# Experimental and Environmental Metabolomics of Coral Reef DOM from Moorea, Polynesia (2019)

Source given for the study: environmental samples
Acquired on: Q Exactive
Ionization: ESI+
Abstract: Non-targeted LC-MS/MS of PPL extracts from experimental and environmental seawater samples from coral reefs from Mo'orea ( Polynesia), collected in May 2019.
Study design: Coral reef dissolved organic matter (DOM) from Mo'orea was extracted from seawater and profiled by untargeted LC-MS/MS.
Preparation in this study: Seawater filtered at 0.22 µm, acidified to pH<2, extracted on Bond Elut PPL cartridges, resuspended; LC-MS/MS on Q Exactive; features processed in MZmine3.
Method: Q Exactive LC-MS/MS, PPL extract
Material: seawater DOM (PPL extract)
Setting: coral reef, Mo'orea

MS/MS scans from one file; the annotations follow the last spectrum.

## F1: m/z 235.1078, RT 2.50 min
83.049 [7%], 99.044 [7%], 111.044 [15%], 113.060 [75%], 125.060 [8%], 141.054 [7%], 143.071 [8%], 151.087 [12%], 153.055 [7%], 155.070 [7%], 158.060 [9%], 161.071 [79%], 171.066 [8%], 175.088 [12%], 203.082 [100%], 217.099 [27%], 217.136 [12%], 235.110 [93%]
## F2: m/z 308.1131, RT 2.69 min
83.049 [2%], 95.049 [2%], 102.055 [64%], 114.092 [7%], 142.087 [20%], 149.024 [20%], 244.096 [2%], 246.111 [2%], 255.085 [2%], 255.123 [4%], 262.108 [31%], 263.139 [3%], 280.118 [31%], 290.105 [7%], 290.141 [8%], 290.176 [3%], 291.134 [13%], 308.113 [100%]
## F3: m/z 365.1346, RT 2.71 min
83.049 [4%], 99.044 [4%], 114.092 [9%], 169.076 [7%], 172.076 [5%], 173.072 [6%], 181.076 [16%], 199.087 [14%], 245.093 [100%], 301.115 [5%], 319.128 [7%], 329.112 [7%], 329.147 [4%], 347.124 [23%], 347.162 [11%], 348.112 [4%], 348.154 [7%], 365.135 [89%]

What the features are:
F1 (235.1078): No confident match or formula.
F2 (308.1131): The ion is C15H18NO6+.
Assigned peaks: 102.055 = C4H8NO2+; 114.092 = C6H12NO+; 142.087 = C7H12NO2+; 149.024 = C8H5O3+; 262.108 = C14H16NO4+; 280.118 = C14H18NO5+; 308.113 = C15H18NO6+ (precursor)
F3 (365.1346): Ion C17H21N2O7+, likely [M+H]+ of C17H20N2O7; structure open.
Assigned peaks: 99.044 = C5H7O2+; 114.092 = C6H12NO+; 169.076 = C11H9N2+; 172.076 = C11H10NO+; 173.072 = C10H9N2O+; 181.076 = C12H9N2+; 199.087 = C12H11N2O+; 245.093 = C13H13N2O3+; 319.128 = C16H19N2O5+; 347.124 = C17H19N2O6+; 365.135 = C17H21N2O7+ (precursor)
